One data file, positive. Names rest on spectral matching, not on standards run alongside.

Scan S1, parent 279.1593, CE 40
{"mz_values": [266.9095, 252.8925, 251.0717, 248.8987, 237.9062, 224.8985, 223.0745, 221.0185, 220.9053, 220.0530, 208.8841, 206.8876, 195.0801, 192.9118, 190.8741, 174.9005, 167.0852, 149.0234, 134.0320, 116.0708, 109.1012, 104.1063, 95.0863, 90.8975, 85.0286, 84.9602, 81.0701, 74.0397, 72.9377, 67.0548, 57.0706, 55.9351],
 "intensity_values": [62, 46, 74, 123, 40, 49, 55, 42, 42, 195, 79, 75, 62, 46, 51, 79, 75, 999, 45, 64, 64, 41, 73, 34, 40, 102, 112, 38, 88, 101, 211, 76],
 "assignment": ["", "", "", "", "", "", "", "", "", "", "", "", "C14H11O+ (C2H12O3 lost)", "", "", "", "C13H11+", "C8H5O3+", "", "", "C8H13+", "", "C7H11+", "", "C4H5O2+", "", "C6H9+", "", "", "C5H7+", "C4H9+", ""]}
Result: Ion formula C16H23O4+; adduct and structure open. Likely class: Benzene and substituted derivatives. (p = 1.00). RT = 205 s.
Ranked candidates for C16H22O4 [M+H]+: Dibutyl phthalate, CCCCOC(=O)c1ccccc1C(=O)OCCCC, p=30%; Diisobutyl phthalate, CC(C)COC(=O)c1ccccc1C(=O)OCC(C)C, p=6%; not listed, p=64%

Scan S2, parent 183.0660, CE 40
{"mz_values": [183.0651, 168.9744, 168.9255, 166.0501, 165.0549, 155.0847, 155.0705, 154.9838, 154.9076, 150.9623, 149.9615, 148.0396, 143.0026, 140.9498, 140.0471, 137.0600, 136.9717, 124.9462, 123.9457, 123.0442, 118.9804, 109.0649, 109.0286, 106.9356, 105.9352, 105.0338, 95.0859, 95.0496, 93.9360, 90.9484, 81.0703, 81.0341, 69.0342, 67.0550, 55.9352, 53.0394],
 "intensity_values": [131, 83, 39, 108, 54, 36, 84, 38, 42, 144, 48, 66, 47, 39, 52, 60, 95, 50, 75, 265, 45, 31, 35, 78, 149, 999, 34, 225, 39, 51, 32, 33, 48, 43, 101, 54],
 "assignment": ["C9H11O4+ precursor", "", "", "", "C9H9O3+ (H2O lost)", "", "C8H11O3+ (CO lost)", "", "", "", "", "", "", "", "", "C8H9O2+ (CH2O2 lost)", "", "", "", "C7H7O2+ (C2H4O2 lost)", "", "", "", "", "", "C7H5O+ (C2H6O3 lost)", "", "C6H7O+ (C3H4O3 lost)", "", "", "", "", "C4H5O+", "C5H7+", "", "C4H5+"]}
Result: Ion formula C9H11O4+; adduct and structure open. (p = 0.92). RT = 207 s

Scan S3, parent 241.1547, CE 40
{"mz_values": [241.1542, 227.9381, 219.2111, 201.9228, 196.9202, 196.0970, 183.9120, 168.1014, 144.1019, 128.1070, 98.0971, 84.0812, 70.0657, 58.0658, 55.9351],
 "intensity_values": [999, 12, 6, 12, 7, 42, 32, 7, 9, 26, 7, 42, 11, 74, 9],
 "assignment": ["C12H21N2O3+ precursor", "", "", "", "", "C10H14NO3+ (C2H7N lost)", "", "C9H14NO2+ (C3H7NO lost)", "C7H14NO2+ (C5H7NO lost)", "C7H14NO+", "C6H12N+", "C5H10N+", "C4H8N+", "C3H8N+", ""]}
Result: Ion formula probably C12H21N2O3+. (p = 0.62). RT = 212 s.
Ranked candidates for C12H21N2O3 [M]+: N,N-dimethyl-prolyl-proline, C[N+]1(C)CCCC1C(=O)N1CCCC1C(=O)O, p=41%; not listed, p=59%

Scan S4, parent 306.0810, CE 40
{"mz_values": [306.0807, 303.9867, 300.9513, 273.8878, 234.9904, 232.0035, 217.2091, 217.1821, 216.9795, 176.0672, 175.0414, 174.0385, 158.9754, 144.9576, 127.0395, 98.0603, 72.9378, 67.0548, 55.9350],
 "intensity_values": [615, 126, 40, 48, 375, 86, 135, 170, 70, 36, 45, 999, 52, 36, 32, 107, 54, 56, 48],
 "assignment": ["C10H13N5NaO5+ precursor", "", "", "", "", "", "", "", "", "", "", "C5H5N5NaO+", "", "", "", "C5H8NO+", "", "C5H7+", ""]}
Result: Ion C10H13N5NaO5+, likely [M+Na]+ of C10H13N5O5; structure open. (p = 0.94). RT = 212 s.
Ranked candidates for C10H13N5O5 [M+Na]+: Guanosine, Nc1nc2c(ncn2C2OC(CO)C(O)C2O)c(=O)[nH]1, p=26%; Crotonoside, Nc1nc(O)nc2c1ncn2C1OC(CO)C(O)C1O, p=3%; not listed, p=71%

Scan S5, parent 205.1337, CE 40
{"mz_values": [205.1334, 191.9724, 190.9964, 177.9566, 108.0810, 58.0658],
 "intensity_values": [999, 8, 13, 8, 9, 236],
 "assignment": ["C12H17N2O+ precursor", "", "", "", "", "C3H8N+"]}
Result: Ion C12H17N2O+, likely [M+H]+ of C12H16N2O; structure open. (p = 0.93). RT = 213 s.
Ranked candidates for C12H16N2O [M+H]+: N-Methylcytisine, CN1CC2CC(C1)c1cccc(=O)n1C2, p=49%; not listed, p=51%

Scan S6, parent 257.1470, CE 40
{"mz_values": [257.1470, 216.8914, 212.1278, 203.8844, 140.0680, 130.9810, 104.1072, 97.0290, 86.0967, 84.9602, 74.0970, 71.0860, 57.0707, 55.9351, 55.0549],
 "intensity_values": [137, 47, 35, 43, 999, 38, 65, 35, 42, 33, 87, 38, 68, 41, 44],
 "assignment": ["C10H22N2NaO4+ precursor", "", "", "", "C5H11NNaO2+", "", "C5H14NO+", "", "C5H12N+", "", "C4H12N+", "", "C4H9+", "", "C4H7+"]}
Result: Ion formula C10H22N2NaO4+; adduct and structure open. (p = 0.97). RT = 214 s

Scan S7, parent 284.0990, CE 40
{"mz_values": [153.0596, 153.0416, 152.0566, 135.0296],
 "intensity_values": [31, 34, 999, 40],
 "assignment": ["", "", "C5H6N5O+", ""]}
Result: Ion C10H14N5O5+, likely [M+H]+ of C10H13N5O5; structure open. Likely class: Purine nucleosides. (p = 0.99). RT = 215 s.
Ranked candidates for C10H13N5O5 [M+H]+: Guanosine, Nc1nc2c(ncn2C2OC(CO)C(O)C2O)c(=O)[nH]1, p=38%; not listed, p=62%

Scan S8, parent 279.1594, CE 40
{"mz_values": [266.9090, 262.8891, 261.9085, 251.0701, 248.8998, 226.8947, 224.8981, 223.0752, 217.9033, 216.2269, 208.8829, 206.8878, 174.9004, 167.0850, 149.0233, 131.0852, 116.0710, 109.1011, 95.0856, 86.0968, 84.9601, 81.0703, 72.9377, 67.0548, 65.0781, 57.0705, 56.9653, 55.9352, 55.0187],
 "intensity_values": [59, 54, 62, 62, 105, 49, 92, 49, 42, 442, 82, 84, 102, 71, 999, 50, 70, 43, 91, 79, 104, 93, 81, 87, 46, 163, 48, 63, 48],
 "assignment": ["", "", "", "", "", "", "", "", "", "", "", "", "", "", "C8H5O3+", "C10H11+", "", "C8H13+", "C7H11+", "", "", "C6H9+", "", "C5H7+", "", "C4H9+", "", "", "C3H3O+"]}
Result: Ion formula C16H23O4+; adduct and structure open. (p = 0.99). RT = 216 s.
Ranked candidates for C16H22O4 [M+H]+: Dibutyl phthalate, CCCCOC(=O)c1ccccc1C(=O)OCCCC, p=26%; Diisobutyl phthalate, CC(C)COC(=O)c1ccccc1C(=O)OCC(C)C, p=7%; MEHP, CCCCC(CC)COC(=O)c1ccccc1C(=O)O, p=4%; Octyl hydrogen phthalate, CCCCCCCCOC(=O)c1ccccc1C(=O)O, p=3%; 2-Methyl butyl propyl phthalate, CCCOC(=O)c1ccccc1C(=O)OCC(C)CC, p=3%; not listed, p=57%

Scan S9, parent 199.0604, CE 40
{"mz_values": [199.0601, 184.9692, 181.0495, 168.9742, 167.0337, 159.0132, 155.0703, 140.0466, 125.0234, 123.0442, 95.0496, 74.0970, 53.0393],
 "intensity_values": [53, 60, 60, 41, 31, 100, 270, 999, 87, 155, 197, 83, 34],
 "assignment": ["C9H11O5+ precursor", "", "C9H9O4+ (H2O lost)", "", "C8H7O4+ (CH4O lost)", "", "C8H11O3+ (CO2 lost)", "C7H8O3+•", "C6H5O3+ (C3H6O2 lost)", "C7H7O2+ (C2H4O3 lost)", "C6H7O+", "", "C4H5+"]}
Result: Putatively Syringic acid (C9H10O5, [M+H]+): COc1cc(C(=O)O)cc(OC)c1O. RT = 216 s

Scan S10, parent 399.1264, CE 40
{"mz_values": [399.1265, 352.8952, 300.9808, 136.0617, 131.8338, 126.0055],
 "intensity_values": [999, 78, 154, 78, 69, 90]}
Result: No annotation. RT = 217 s

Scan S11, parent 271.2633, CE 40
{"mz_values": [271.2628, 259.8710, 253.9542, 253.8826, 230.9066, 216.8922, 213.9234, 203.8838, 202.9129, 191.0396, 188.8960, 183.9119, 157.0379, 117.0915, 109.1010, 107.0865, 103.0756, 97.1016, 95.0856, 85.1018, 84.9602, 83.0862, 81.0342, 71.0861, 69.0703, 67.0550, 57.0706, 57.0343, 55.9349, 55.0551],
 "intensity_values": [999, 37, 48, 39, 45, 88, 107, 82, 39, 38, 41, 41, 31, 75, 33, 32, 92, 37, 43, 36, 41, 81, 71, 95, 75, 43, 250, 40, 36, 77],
 "assignment": ["C17H35O2+ precursor", "", "", "", "", "", "", "", "", "", "", "", "", "C6H13O2+", "C8H13+", "C8H11+", "C5H11O2+", "C7H13+", "C7H11+", "C6H13+", "", "C6H11+", "", "C5H11+", "C5H9+", "C5H7+", "C4H9+", "C3H5O+", "", "C4H7+"]}
Result: Ion C17H35O2+, likely [M+H]+ of C17H34O2; structure open. Likely class: Fatty Acyls. (p = 0.95). RT = 218 s

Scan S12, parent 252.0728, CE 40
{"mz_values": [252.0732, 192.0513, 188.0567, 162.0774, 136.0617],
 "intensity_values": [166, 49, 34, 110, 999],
 "assignment": ["C9H10N5O4+ precursor", "C7H6N5O2+ (C2H4O2 lost)", "", "C7H8N5+ (C2H2O4 lost)", ""]}
Result: Ion C9H10N5O4+, likely [M+H]+ of C9H9N5O4; structure open. (p = 0.99). RT = 219 s.
Ranked candidates for C9H9N5O4 [M+H]+: 2-(6-aminopurin-9-yl)butanedioic acid, Nc1ncnc2c1ncn2C(CC(=O)O)C(=O)O, p=43%; 2-(9H-purin-6-ylamino)butanedioic acid, O=C(O)CC(Nc1ncnc2[nH]cnc12)C(=O)O, p=33%; not listed, p=24%

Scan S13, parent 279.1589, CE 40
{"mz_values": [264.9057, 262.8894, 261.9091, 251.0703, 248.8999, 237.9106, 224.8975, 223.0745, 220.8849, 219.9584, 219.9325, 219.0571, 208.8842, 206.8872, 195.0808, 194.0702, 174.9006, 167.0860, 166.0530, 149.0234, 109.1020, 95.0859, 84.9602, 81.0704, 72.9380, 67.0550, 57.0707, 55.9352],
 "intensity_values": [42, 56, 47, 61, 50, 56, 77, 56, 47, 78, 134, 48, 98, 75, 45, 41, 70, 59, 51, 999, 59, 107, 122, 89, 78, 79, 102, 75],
 "assignment": ["", "", "", "", "", "", "", "", "", "", "", "", "", "", "C14H11O+ (C2H12O3 lost)", "", "", "C13H11+", "", "C8H5O3+", "C8H13+", "C7H11+", "", "C6H9+", "", "C5H7+", "C4H9+", ""]}
Result: Ion formula C16H23O4+; adduct and structure open. Likely class: Benzene and substituted derivatives. (p = 0.99). RT = 221 s.
Ranked candidates for C16H22O4 [M+H]+: Dibutyl phthalate, CCCCOC(=O)c1ccccc1C(=O)OCCCC, p=35%; Diisobutyl phthalate, CC(C)COC(=O)c1ccccc1C(=O)OCC(C)C, p=6%; MEHP, CCCCC(CC)COC(=O)c1ccccc1C(=O)O, p=3%; not listed, p=56%

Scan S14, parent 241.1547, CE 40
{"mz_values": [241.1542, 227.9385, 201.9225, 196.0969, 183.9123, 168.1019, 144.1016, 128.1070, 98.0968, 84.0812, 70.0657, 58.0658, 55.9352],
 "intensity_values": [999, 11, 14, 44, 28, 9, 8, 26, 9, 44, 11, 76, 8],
 "assignment": ["C12H21N2O3+ precursor", "", "", "C10H14NO3+ (C2H7N lost)", "", "C9H14NO2+ (C3H7NO lost)", "C7H14NO2+ (C5H7NO lost)", "C7H14NO+", "C6H12N+", "C5H10N+", "C4H8N+", "C3H8N+", ""]}
Result: Ion formula probably C12H21N2O3+. (p = 0.62). RT = 222 s.
Ranked candidates for C12H21N2O3 [M]+: N,N-dimethyl-prolyl-proline, C[N+]1(C)CCCC1C(=O)N1CCCC1C(=O)O, p=41%; not listed, p=59%

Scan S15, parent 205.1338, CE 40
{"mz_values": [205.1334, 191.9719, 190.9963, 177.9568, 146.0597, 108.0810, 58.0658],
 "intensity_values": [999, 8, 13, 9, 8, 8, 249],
 "assignment": ["C12H17N2O+ precursor", "", "", "", "", "", "C3H8N+"]}
Result: Ion C12H17N2O+, likely [M+H]+ of C12H16N2O; structure open. (p = 0.93). RT = 224 s.
Ranked candidates for C12H16N2O [M+H]+: N-Methylcytisine, CN1CC2CC(C1)c1cccc(=O)n1C2, p=49%; not listed, p=51%

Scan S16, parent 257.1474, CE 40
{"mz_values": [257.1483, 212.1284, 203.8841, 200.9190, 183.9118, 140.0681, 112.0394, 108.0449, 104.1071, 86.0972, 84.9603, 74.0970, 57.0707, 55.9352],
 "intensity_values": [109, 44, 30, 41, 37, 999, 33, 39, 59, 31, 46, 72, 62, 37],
 "assignment": ["C10H22N2NaO4+ precursor", "", "", "", "", "C5H11NNaO2+", "", "", "C5H14NO+", "", "", "C4H12N+", "C4H9+", ""]}
Result: Ion formula C10H22N2NaO4+; adduct and structure open. (p = 0.97). RT = 225 s

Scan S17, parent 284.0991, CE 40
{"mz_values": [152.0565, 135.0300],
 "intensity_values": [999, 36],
 "assignment": ["C5H6N5O+", ""]}
Result: Ion C10H14N5O5+, likely [M+H]+ of C10H13N5O5; structure open. (p = 1.00). RT = 225 s.
Ranked candidates for C10H13N5O5 [M+H]+: Guanosine, Nc1nc2c(ncn2C2OC(CO)C(O)C2O)c(=O)[nH]1, p=38%; not listed, p=62%

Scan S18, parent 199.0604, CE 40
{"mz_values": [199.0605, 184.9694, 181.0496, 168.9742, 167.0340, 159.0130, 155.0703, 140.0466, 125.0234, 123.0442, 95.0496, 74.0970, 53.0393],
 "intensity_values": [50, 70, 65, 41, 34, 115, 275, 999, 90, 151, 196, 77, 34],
 "assignment": ["C9H11O5+ precursor", "", "C9H9O4+ (H2O lost)", "", "C8H7O4+ (CH4O lost)", "", "C8H11O3+ (CO2 lost)", "C7H8O3+•", "C6H5O3+ (C3H6O2 lost)", "C7H7O2+ (C2H4O3 lost)", "C6H7O+", "", "C4H5+"]}
Result: [M+H]+ of Syringic acid (C9H10O5); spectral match. COc1cc(C(=O)O)cc(OC)c1O. Belongs to Benzene and substituted derivatives. RT = 227 s

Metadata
Sample origin: Triticum aestivum
Acquired on: Thermo Q Exactive HF-X Orbitrap
Run details: method: positive polarity, C18; extract: 80% methanol; strain: Zhoumai 22; material: grain; cultivar: ZM22; chromatography: Reversed phase; Thermo Hypersil GOLD C18 (100 x 2.1mm, 1.9um)
Data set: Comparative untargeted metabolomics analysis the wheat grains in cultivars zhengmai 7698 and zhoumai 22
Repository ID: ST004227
